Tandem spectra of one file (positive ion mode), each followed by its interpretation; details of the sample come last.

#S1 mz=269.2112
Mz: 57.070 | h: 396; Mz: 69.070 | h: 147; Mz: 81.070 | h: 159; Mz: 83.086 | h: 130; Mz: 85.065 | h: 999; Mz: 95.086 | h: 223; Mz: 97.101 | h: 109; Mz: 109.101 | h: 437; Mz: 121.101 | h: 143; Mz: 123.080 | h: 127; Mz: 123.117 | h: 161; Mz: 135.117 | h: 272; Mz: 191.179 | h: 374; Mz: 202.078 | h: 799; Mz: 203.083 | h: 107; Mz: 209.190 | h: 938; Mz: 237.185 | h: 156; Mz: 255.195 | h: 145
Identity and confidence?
Ion formula C16H29O3+; adduct and structure open. Estimated probability 0.98. RT = 10.1 min.
Annotated peaks: 57.070 C4H9+; 69.070 C5H9+; 81.070 C6H9+; 83.086 C6H11+; 85.065 C5H9O+; 95.086 C7H11+; 97.101 C7H13+; 109.101 C8H13+; 121.101 C9H13+; 123.080 C8H11O+; 123.117 C9H15+; 135.117 C10H15+; 191.179 C14H23+; 209.190 C14H25O+; 237.185 C15H25O2+; 255.195 C15H27O3+

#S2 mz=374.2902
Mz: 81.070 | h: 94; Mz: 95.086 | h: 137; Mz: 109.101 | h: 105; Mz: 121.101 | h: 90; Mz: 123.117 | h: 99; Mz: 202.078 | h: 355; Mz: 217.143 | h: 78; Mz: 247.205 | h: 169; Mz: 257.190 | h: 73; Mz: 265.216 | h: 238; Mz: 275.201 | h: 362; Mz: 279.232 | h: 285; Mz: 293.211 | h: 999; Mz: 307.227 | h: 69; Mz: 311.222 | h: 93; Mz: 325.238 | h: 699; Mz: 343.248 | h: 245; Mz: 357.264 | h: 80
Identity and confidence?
Likely formula C20H36O5 ([M+NH4]+, ion C20H40NO5+). Estimated probability 0.94. RT = 10.3 min.
Annotated peaks: 81.070 C6H9+; 95.086 C7H11+; 109.101 C8H13+; 121.101 C9H13+; 123.117 C9H15+; 217.143 C11H21O4+; 247.205 C17H27O+; 257.190 C18H25O+; 265.216 C17H29O2+; 275.201 C18H27O2+; 279.232 C18H31O2+; 293.211 C18H29O3+; 307.227 C19H31O3+; 311.222 C18H31O4+; 325.238 C19H33O4+; 343.248 C19H35O5+; 357.264 C20H37O5+

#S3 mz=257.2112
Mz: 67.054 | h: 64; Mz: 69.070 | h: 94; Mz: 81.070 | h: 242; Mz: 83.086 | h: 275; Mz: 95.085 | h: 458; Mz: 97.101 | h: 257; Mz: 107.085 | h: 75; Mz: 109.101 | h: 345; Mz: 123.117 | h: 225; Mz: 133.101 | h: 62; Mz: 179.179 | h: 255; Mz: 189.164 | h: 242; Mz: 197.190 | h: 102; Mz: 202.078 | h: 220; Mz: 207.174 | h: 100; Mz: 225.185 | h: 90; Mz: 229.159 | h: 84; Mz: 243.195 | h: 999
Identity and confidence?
Likely formula C15H28O3 ([M+H]+, ion C15H29O3+). Estimated probability 0.98. RT = 10.1 min.
Ranked candidates for C15H28O3 [M+H]+: 15% methyl 12-oxotetradecanoate, CCC(=O)CCCCCCCCCCC(=O)OC; 85% something else
Annotated peaks: 67.054 C5H7+; 69.070 C5H9+; 81.070 C6H9+; 83.086 C6H11+; 95.085 C7H11+; 97.101 C7H13+; 107.085 C8H11+; 109.101 C8H13+; 123.117 C9H15+; 133.101 C10H13+; 179.179 C13H23+; 189.164 C14H21+; 197.190 C13H25O+; 207.174 C14H23O+; 225.185 C14H25O2+; 243.195 C14H27O3+

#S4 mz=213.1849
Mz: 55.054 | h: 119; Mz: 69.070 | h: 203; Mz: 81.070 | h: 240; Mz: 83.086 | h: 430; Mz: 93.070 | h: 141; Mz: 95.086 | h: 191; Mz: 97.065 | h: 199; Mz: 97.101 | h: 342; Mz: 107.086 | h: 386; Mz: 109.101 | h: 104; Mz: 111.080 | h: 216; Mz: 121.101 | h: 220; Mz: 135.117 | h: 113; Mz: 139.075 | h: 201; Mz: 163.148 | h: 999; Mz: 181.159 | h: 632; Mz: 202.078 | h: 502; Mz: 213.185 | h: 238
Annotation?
Ion formula C13H25O2+; adduct and structure open. Estimated probability 1.00. RT = 10.3 min.
Annotated peaks: 55.054 C4H7+; 69.070 C5H9+; 81.070 C6H9+; 83.086 C6H11+; 93.070 C7H9+; 95.086 C7H11+; 97.065 C6H9O+; 97.101 C7H13+; 107.086 C8H11+; 109.101 C8H13+; 111.080 C7H11O+; 135.117 C10H15+; 163.148 C12H19+; 181.159 C12H21O+; 213.185 precursor

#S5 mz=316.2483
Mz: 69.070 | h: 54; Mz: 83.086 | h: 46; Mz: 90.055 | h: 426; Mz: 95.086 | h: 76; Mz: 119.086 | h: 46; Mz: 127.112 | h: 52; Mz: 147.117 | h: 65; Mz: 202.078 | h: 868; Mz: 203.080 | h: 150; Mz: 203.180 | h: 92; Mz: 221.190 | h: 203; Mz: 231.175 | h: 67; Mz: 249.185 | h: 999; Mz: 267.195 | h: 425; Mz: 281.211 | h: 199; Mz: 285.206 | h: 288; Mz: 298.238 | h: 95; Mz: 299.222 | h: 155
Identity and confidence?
Ion formula C17H34NO4+; adduct and structure open. Estimated probability 1.00. RT = 9.9 min.
Annotated peaks: 69.070 C5H9+; 83.086 C6H11+; 95.086 C7H11+; 119.086 C9H11+; 127.112 C8H15O+; 147.117 C11H15+; 203.180 C15H23+; 221.190 C15H25O+; 231.175 C16H23O+; 249.185 C16H25O2+; 267.195 C16H27O3+; 281.211 C17H29O3+; 285.206 C16H29O4+; 298.238 C17H32NO3+; 299.222 C17H31O4+

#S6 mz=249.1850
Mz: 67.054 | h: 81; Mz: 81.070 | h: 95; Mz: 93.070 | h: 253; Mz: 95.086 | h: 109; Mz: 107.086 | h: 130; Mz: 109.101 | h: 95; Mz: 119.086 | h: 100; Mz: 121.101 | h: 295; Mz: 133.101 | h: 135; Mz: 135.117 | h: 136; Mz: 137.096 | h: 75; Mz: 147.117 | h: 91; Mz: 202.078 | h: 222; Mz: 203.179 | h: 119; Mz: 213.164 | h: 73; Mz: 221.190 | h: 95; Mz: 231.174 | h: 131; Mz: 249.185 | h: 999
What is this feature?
Ion formula C16H25O2+; adduct and structure open. Estimated probability 1.00. RT = 10.1 min.
Annotated peaks: 67.054 C5H7+; 81.070 C6H9+; 93.070 C7H9+; 95.086 C7H11+; 107.086 C8H11+; 109.101 C8H13+; 119.086 C9H11+; 121.101 C9H13+; 133.101 C10H13+; 135.117 C10H15+; 137.096 C9H13O+; 147.117 C11H15+; 203.179 C15H23+; 213.164 C16H21+; 221.190 C15H25O+; 231.174 C16H23O+; 249.185 precursor

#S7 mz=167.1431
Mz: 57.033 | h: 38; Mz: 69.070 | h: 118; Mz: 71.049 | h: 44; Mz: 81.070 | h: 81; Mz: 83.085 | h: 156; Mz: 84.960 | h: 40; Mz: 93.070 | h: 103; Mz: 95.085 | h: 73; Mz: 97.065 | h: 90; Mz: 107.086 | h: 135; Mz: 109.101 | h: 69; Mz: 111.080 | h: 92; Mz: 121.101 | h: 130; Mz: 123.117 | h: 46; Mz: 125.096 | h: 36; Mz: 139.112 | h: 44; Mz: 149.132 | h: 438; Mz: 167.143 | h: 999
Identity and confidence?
Ion formula C11H19O+; adduct and structure open. Estimated probability 1.00. RT = 10.0 min.
Annotated peaks: 57.033 C3H5O+; 69.070 C5H9+; 71.049 C4H7O+; 81.070 C6H9+; 83.085 C6H11+; 93.070 C7H9+; 95.085 C7H11+; 97.065 C6H9O+; 107.086 C8H11+; 109.101 C8H13+; 111.080 C7H11O+; 121.101 C9H13+; 123.117 C9H15+; 125.096 C8H13O+; 139.112 C9H15O+; 149.132 C11H17+; 167.143 precursor

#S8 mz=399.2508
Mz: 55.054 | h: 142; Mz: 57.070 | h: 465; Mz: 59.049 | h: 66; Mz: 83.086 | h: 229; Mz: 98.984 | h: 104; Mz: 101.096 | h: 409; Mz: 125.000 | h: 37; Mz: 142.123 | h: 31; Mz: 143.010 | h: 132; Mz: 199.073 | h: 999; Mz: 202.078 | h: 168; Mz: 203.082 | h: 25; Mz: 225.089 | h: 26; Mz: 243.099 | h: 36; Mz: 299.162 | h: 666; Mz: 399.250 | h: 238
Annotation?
C18H39O7P, seen as [M+H]+; assigned to Tri(butoxyethyl)phosphate, CCCCOCCOP(=O)(OCCOCCCC)OCCOCCCC. Class: Organic phosphoric acids and derivatives. Estimated probability 0.97. RT = 10.0 min.
Ranked candidates for C18H39O7P [M+H]+: 97% Tri(butoxyethyl)phosphate, CCCCOCCOP(=O)(OCCOCCCC)OCCOCCCC; 3% something else
Annotated peaks: 55.054 C4H7+; 57.070 C4H9+ from *CCCC; 59.049 C3H7O+; 83.086 C6H11+; 98.984 H4O4P+; 101.096 C6H13O+ from *CCOCCCC; 143.010 C2H8O5P+; 199.073 C6H16O5P+; 299.162 C12H28O6P+ from *OP(=O)(OCCOCCCC)OCCOCCCC; 399.250 precursor

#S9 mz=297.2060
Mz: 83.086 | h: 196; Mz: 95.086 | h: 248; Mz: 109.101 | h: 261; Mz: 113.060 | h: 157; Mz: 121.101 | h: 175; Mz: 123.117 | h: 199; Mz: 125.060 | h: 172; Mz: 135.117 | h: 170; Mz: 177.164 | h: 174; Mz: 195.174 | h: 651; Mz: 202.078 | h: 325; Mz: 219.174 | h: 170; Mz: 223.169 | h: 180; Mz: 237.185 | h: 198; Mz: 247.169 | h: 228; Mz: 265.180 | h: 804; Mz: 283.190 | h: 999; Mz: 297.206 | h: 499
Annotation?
Best ion formula, uncertain: C17H29O4+. Estimated probability 0.80. RT = 9.9 min.
Annotated peaks: 83.086 C6H11+; 95.086 C7H11+; 109.101 C8H13+; 113.060 C6H9O2+; 121.101 C9H13+; 123.117 C9H15+; 125.060 C7H9O2+; 135.117 C10H15+; 177.164 C13H21+; 195.174 C13H23O+; 219.174 C15H23O+; 223.169 C14H23O2+; 237.185 C15H25O2+; 247.169 C16H23O2+; 265.180 C16H25O3+; 283.190 C16H27O4+; 297.206 precursor

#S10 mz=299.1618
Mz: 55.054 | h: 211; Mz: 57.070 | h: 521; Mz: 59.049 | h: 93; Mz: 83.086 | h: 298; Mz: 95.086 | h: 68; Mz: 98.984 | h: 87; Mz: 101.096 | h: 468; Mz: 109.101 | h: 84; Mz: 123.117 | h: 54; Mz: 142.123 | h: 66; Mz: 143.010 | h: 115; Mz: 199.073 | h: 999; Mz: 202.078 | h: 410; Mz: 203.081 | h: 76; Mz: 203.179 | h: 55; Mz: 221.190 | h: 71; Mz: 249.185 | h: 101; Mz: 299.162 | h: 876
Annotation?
C12H27O6P, [M+H]+: Bis(2-butoxyethyl) hydrogen phosphate or an isomer (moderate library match). CCCCOCCOP(=O)(O)OCCOCCCC. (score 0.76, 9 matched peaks) May be an in-source fragment of S8. RT = 10.0 min.
Annotated peaks: 55.054 C4H7+; 57.070 C4H9+; 59.049 C3H7O+; 83.086 C6H11+; 98.984 H4O4P+; 101.096 C6H13O+; 143.010 C2H8O5P+; 199.073 C6H16O5P+; 299.162 precursor

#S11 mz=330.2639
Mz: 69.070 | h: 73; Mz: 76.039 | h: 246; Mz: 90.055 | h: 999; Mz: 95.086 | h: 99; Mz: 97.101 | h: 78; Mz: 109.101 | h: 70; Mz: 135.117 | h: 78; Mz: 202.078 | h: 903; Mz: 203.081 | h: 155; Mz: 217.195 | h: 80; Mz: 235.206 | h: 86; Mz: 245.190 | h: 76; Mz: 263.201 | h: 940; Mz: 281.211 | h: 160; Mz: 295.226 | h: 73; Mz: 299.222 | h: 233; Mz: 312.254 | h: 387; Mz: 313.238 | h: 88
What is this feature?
Ion formula C18H36NO4+; adduct and structure open. Estimated probability 1.00. RT = 10.2 min.
Annotated peaks: 69.070 C5H9+; 76.039 C2H6NO2+; 90.055 C3H8NO2+; 95.086 C7H11+; 97.101 C7H13+; 109.101 C8H13+; 135.117 C10H15+; 217.195 C16H25+; 235.206 C16H27O+; 245.190 C17H25O+; 263.201 C17H27O2+; 281.211 C17H29O3+; 295.226 C18H31O3+; 299.222 C17H31O4+; 312.254 C18H34NO3+; 313.238 C18H33O4+

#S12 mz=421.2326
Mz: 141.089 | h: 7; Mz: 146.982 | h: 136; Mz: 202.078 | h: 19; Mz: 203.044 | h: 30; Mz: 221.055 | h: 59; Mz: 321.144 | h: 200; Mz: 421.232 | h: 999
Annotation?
Likely formula C18H39O7P ([M+Na]+, ion C18H39NaO7P+). Class: Organic phosphoric acids and derivatives. Estimated probability 1.00. RT = 10.0 min.
Ranked candidates for C18H39O7P [M+Na]+: 17% Tri(butoxyethyl)phosphate, CCCCOCCOP(=O)(OCCOCCCC)OCCOCCCC; 83% something else
Annotated peaks: 146.982 C2H5NaO4P+; 203.044 C6H13NaO4P+; 221.055 C6H15NaO5P+; 321.144 C12H27NaO6P+; 421.232 precursor

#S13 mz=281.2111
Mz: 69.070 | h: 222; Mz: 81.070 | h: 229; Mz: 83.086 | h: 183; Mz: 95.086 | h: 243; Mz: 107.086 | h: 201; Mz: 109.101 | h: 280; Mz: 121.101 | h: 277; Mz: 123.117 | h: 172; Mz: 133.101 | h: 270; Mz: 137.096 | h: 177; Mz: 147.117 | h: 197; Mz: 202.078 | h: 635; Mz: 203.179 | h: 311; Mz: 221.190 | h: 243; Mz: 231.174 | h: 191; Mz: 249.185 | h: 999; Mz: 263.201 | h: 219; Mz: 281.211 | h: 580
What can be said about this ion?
Ion formula C17H29O3+; adduct and structure open. Estimated probability 1.00. RT = 10.1 min.
Annotated peaks: 69.070 C5H9+; 81.070 C6H9+; 83.086 C6H11+; 95.086 C7H11+; 107.086 C8H11+; 109.101 C8H13+; 121.101 C9H13+; 123.117 C9H15+; 133.101 C10H13+; 137.096 C9H13O+; 147.117 C11H15+; 203.179 C15H23+; 221.190 C15H25O+; 231.174 C16H23O+; 249.185 C16H25O2+; 263.201 C17H27O2+; 281.211 precursor

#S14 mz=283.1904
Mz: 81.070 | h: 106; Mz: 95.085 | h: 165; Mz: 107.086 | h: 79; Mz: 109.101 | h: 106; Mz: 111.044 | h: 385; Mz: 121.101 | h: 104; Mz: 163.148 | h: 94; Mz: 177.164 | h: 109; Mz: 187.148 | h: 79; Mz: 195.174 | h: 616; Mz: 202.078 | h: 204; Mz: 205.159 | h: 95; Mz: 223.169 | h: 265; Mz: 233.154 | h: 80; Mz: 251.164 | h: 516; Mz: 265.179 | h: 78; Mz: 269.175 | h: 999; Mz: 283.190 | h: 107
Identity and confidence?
Ion formula C16H27O4+; adduct and structure open. Estimated probability 0.99. RT = 9.8 min.
Annotated peaks: 81.070 C6H9+; 95.085 C7H11+; 107.086 C8H11+; 109.101 C8H13+; 111.044 C6H7O2+; 121.101 C9H13+; 163.148 C12H19+; 177.164 C13H21+; 187.148 C14H19+; 195.174 C13H23O+; 205.159 C14H21O+; 223.169 C14H23O2+; 233.154 C15H21O2+; 251.164 C15H23O3+; 265.179 C16H25O3+; 269.175 C15H25O4+; 283.190 precursor

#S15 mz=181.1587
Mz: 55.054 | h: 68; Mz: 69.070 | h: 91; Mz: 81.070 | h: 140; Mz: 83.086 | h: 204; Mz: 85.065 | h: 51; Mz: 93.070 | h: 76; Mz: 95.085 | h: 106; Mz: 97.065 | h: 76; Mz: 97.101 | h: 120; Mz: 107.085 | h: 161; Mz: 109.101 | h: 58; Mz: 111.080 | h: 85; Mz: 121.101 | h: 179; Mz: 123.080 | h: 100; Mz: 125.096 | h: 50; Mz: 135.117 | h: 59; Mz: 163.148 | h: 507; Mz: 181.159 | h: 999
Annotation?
Ion formula C12H21O+; adduct and structure open. Estimated probability 1.00. RT = 10.3 min.
Annotated peaks: 55.054 C4H7+; 69.070 C5H9+; 81.070 C6H9+; 83.086 C6H11+; 85.065 C5H9O+; 93.070 C7H9+; 95.085 C7H11+; 97.065 C6H9O+; 97.101 C7H13+; 107.085 C8H11+; 109.101 C8H13+; 111.080 C7H11O+; 121.101 C9H13+; 123.080 C8H11O+; 125.096 C8H13O+; 135.117 C10H15+; 163.148 C12H19+; 181.159 precursor

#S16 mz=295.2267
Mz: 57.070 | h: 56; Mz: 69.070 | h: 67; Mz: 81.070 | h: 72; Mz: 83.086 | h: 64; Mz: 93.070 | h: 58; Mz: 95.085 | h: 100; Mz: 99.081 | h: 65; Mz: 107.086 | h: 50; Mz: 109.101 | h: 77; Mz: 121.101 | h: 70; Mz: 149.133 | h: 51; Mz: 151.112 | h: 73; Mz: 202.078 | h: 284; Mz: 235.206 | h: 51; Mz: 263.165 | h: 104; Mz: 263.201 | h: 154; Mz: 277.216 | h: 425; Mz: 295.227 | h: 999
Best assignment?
Ion formula C18H31O3+; adduct and structure open. Estimated probability 1.00. RT = 10.2 min.
Annotated peaks: 57.070 C4H9+; 69.070 C5H9+; 81.070 C6H9+; 83.086 C6H11+; 93.070 C7H9+; 95.085 C7H11+; 99.081 C6H11O+; 107.086 C8H11+; 109.101 C8H13+; 121.101 C9H13+; 149.133 C11H17+; 151.112 C10H15O+; 235.206 C16H27O+; 263.201 C17H27O2+; 277.216 C18H29O2+; 295.227 precursor

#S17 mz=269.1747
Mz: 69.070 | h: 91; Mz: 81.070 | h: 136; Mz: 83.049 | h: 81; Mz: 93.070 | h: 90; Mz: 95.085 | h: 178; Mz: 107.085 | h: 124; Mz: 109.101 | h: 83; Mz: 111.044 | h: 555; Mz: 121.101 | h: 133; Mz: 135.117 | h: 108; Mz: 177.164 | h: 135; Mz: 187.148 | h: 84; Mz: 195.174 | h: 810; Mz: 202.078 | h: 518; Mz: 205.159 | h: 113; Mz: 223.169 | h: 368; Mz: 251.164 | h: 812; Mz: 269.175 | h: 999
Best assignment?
Ion formula C15H25O4+; adduct and structure open. Estimated probability 0.99. RT = 9.8 min.
Annotated peaks: 69.070 C5H9+; 81.070 C6H9+; 83.049 C5H7O+; 93.070 C7H9+; 95.085 C7H11+; 107.085 C8H11+; 109.101 C8H13+; 111.044 C6H7O2+; 121.101 C9H13+; 135.117 C10H15+; 177.164 C13H21+; 187.148 C14H19+; 195.174 C13H23O+; 205.159 C14H21O+; 223.169 C14H23O2+; 251.164 C15H23O3+; 269.175 precursor

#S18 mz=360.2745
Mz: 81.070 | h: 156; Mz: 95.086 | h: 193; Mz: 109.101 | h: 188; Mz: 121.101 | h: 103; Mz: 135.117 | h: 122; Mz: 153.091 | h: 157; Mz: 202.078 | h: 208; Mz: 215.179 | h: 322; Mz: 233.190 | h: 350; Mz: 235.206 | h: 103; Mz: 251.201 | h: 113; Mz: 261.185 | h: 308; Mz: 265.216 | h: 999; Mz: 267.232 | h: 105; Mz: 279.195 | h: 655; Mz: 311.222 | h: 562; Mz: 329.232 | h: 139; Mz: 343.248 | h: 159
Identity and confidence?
Ion formula C19H38NO5+; adduct and structure open. Estimated probability 1.00. RT = 10.0 min.
Annotated peaks: 81.070 C6H9+; 95.086 C7H11+; 109.101 C8H13+; 121.101 C9H13+; 135.117 C10H15+; 153.091 C9H13O2+; 215.179 C16H23+; 233.190 C16H25O+; 235.206 C16H27O+; 251.201 C16H27O2+; 261.185 C17H25O2+; 265.216 C17H29O2+; 267.232 C17H31O2+; 279.195 C17H27O3+; 311.222 C18H31O4+; 329.232 C18H33O5+; 343.248 C19H35O5+

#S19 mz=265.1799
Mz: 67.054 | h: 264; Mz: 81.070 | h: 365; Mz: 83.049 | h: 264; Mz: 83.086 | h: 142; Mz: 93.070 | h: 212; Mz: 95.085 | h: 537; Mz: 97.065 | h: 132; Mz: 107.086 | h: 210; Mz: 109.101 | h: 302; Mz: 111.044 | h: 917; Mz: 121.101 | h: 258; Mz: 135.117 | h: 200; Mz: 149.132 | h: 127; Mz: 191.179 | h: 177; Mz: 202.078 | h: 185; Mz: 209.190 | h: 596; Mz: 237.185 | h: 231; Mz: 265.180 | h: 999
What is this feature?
Ion formula C16H25O3+; adduct and structure open. Estimated probability 0.99. RT = 10.1 min.
Annotated peaks: 67.054 C5H7+; 81.070 C6H9+; 83.049 C5H7O+; 83.086 C6H11+; 93.070 C7H9+; 95.085 C7H11+; 97.065 C6H9O+; 107.086 C8H11+; 109.101 C8H13+; 111.044 C6H7O2+; 121.101 C9H13+; 135.117 C10H15+; 149.132 C11H17+; 191.179 C14H23+; 209.190 C14H25O+; 237.185 C15H25O2+; 265.180 precursor

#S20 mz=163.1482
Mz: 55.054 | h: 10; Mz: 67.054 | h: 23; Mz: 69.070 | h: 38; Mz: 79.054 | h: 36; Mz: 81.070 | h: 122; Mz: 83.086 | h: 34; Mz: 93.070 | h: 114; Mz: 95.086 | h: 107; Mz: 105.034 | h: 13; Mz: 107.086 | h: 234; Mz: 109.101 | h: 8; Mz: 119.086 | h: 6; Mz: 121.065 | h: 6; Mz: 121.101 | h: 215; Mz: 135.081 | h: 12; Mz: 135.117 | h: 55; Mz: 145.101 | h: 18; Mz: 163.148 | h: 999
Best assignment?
Ion formula C12H19+; adduct and structure open. Estimated probability 1.00. RT = 10.3 min.
Annotated peaks: 55.054 C4H7+; 67.054 C5H7+; 69.070 C5H9+; 79.054 C6H7+; 81.070 C6H9+; 83.086 C6H11+; 93.070 C7H9+; 95.086 C7H11+; 107.086 C8H11+; 121.101 C9H13+; 135.117 C10H15+; 163.148 precursor

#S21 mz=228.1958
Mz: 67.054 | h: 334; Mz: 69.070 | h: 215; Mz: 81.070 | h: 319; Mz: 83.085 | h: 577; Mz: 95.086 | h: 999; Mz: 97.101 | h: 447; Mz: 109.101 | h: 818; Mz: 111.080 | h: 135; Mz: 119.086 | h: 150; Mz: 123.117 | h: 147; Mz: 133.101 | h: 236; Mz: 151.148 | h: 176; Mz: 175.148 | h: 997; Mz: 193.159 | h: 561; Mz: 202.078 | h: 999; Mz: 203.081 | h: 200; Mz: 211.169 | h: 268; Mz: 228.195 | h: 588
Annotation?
Ion formula C13H26NO2+; adduct and structure open. Estimated probability 1.00. RT = 10.3 min.
Annotated peaks: 67.054 C5H7+; 69.070 C5H9+; 81.070 C6H9+; 83.085 C6H11+; 95.086 C7H11+; 97.101 C7H13+; 109.101 C8H13+; 111.080 C7H11O+; 119.086 C9H11+; 123.117 C9H15+; 133.101 C10H13+; 151.148 C11H19+; 175.148 C13H19+; 193.159 C13H21O+; 211.169 C13H23O2+; 228.195 precursor

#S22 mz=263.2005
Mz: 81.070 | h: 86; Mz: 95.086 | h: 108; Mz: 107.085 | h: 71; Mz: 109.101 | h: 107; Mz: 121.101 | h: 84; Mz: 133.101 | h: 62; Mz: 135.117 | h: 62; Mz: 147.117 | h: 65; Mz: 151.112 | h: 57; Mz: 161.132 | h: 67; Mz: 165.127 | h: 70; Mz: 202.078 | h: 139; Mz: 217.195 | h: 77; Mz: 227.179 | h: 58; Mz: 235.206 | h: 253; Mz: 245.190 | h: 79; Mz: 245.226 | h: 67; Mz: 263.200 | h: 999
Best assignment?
Ion formula C17H27O2+; adduct and structure open. Estimated probability 1.00. RT = 10.2 min.
Annotated peaks: 81.070 C6H9+; 95.086 C7H11+; 107.085 C8H11+; 109.101 C8H13+; 121.101 C9H13+; 133.101 C10H13+; 135.117 C10H15+; 147.117 C11H15+; 151.112 C10H15O+; 161.132 C12H17+; 165.127 C11H17O+; 217.195 C16H25+; 227.179 C17H23+; 235.206 C16H27O+; 245.190 C17H25O+; 263.200 precursor

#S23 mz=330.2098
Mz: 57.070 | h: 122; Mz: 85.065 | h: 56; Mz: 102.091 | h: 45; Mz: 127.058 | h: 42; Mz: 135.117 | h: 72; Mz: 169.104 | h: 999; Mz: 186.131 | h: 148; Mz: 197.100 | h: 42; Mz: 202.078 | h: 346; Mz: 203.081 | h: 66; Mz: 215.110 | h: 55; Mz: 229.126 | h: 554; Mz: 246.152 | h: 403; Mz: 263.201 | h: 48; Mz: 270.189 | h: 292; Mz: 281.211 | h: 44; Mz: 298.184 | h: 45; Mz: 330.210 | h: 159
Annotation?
Likely formula C17H31NO3S ([M+H]+, ion C17H32NO3S+). Class: Carboxylic acids and derivatives. Estimated probability 0.90. RT = 10.0 min.
Annotated peaks: 57.070 C4H9+; 85.065 C5H9O+; 102.091 C5H12NO+; 127.058 C7H11S+; 135.117 C10H15+; 169.104 C10H17S+; 186.131 C10H20NS+; 197.100 C11H17OS+; 215.110 C11H19O2S+; 229.126 C12H21O2S+; 246.152 C12H24NO2S+; 263.201 C17H27O2+; 270.189 C15H28NOS+; 281.211 C17H29O3+; 298.184 C16H28NO2S+; 330.210 precursor

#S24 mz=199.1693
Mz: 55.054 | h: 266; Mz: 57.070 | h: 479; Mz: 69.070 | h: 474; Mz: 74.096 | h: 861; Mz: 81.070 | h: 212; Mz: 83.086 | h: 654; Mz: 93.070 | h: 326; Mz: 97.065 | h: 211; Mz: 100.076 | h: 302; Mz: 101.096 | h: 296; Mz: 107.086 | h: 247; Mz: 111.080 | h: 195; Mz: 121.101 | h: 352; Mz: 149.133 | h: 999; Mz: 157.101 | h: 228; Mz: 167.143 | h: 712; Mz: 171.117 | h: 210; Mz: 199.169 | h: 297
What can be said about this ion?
Ion formula C12H23O2+; adduct and structure open. Estimated probability 1.00. RT = 10.0 min.
Annotated peaks: 55.054 C4H7+; 57.070 C4H9+; 69.070 C5H9+; 81.070 C6H9+; 83.086 C6H11+; 93.070 C7H9+; 97.065 C6H9O+; 101.096 C6H13O+; 107.086 C8H11+; 111.080 C7H11O+; 121.101 C9H13+; 149.133 C11H17+; 167.143 C11H19O+; 199.169 precursor

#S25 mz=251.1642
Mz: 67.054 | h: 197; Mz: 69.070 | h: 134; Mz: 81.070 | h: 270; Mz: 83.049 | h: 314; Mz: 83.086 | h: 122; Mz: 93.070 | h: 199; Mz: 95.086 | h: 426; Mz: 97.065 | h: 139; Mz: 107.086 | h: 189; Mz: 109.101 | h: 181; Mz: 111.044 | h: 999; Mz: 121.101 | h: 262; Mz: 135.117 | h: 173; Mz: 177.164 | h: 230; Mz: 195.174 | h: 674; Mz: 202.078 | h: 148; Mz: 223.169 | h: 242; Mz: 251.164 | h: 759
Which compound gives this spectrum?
Ion formula C15H23O3+; adduct and structure open. Estimated probability 1.00. RT = 9.8 min.
Annotated peaks: 67.054 C5H7+; 69.070 C5H9+; 81.070 C6H9+; 83.049 C5H7O+; 83.086 C6H11+; 93.070 C7H9+; 95.086 C7H11+; 97.065 C6H9O+; 107.086 C8H11+; 109.101 C8H13+; 111.044 C6H7O2+; 121.101 C9H13+; 135.117 C10H15+; 177.164 C13H21+; 195.174 C13H23O+; 223.169 C14H23O2+; 251.164 precursor

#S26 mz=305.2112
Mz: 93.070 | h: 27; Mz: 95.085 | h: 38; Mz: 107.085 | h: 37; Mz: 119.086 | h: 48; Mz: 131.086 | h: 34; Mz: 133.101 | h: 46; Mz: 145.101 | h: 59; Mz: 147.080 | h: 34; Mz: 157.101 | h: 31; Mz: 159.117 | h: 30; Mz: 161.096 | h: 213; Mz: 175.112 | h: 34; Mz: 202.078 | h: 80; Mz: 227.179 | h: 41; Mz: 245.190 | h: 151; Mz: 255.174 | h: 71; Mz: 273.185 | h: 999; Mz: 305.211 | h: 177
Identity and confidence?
Ion formula C19H29O3+; adduct and structure open. Estimated probability 1.00. RT = 10.1 min.
Ranked candidates for C19H28O3 [M+H]+: 24% CCC=CC=C1C(=O)C=CC1CCCCCCCC(=O)OC; 76% something else
Annotated peaks: 119.086 C9H11+; 133.101 C10H13+; 145.101 C11H13+; 161.096 C11H13O+; 227.179 C17H23+; 245.190 C17H25O+; 255.174 C18H23O+; 273.185 C18H25O2+; 305.211 precursor

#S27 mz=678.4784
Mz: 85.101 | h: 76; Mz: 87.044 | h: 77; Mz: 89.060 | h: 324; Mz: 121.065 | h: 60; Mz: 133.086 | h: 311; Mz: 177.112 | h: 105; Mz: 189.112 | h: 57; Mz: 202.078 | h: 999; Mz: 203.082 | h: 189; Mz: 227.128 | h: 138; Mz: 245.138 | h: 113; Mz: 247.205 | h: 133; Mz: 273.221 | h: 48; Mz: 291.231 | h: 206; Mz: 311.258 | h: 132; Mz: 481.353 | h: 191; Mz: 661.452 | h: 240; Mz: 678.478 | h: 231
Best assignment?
Likely formula C35H64O11 ([M+NH4]+, ion C35H68NO11+). Estimated probability 0.93. RT = 10.4 min.
Ranked candidates for C35H64O11 [M+NH4]+: 17% CCCCCCCCCc1ccc(OCCOCCOCCOCCOCCOCCOCCOCCOCCOCCO)cc1; 4% CCCCCCC(C)(C)c1ccc(OCCOCCOCCOCCOCCOCCOCCOCCOCCOCCO)cc1; 79% something else
Annotated peaks: 85.101 C6H13+; 87.044 C4H7O2+; 89.060 C4H9O2+; 121.065 C8H9O+; 133.086 C6H13O3+; 177.112 C8H17O4+; 189.112 C9H17O4+; 227.128 C12H19O4+; 245.138 C12H21O5+; 247.205 C17H27O+; 273.221 C19H29O+; 291.231 C19H31O2+; 311.258 C19H35O3+; 661.452 C35H65O11+; 678.478 precursor

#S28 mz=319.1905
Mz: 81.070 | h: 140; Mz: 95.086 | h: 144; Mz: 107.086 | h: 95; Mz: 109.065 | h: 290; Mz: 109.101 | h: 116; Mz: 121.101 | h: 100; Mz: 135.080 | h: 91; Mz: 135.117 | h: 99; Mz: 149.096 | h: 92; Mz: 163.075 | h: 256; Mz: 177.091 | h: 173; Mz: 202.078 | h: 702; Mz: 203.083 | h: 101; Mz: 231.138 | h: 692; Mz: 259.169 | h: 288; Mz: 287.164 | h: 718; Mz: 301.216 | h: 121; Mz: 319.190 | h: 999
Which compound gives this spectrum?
Ion formula C19H27O4+; adduct and structure open. Estimated probability 0.99. RT = 10.2 min.
Annotated peaks: 81.070 C6H9+; 95.086 C7H11+; 107.086 C8H11+; 109.065 C7H9O+; 109.101 C8H13+; 121.101 C9H13+; 135.080 C9H11O+; 135.117 C10H15+; 149.096 C10H13O+; 163.075 C10H11O2+; 177.091 C11H13O2+; 231.138 C15H19O2+; 259.169 C17H23O2+; 287.164 C18H23O3+; 319.190 precursor

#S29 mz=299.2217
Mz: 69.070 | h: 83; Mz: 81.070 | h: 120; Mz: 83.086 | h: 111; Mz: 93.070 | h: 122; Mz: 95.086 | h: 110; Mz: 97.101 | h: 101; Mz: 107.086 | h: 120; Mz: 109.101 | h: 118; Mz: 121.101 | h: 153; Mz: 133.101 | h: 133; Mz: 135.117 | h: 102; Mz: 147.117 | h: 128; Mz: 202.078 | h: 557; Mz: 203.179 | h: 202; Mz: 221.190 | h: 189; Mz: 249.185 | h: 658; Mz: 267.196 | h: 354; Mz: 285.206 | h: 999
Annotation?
Ion formula C17H31O4+; adduct and structure open. Estimated probability 0.97. RT = 10.1 min.
Annotated peaks: 69.070 C5H9+; 81.070 C6H9+; 83.086 C6H11+; 93.070 C7H9+; 95.086 C7H11+; 97.101 C7H13+; 107.086 C8H11+; 109.101 C8H13+; 121.101 C9H13+; 133.101 C10H13+; 135.117 C10H15+; 147.117 C11H15+; 203.179 C15H23+; 221.190 C15H25O+; 249.185 C16H25O2+; 267.196 C16H27O3+; 285.206 C16H29O4+

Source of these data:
Listed for the study as a whole: Synechococcus, environmental samples
MS platform: Orbitrap Exploris 480
Method: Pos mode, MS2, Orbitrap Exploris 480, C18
Material: DOM extract with medium algal extract (15 ug)
Dataset: DOM Interlab Ring Trial LCMS - Lab 26
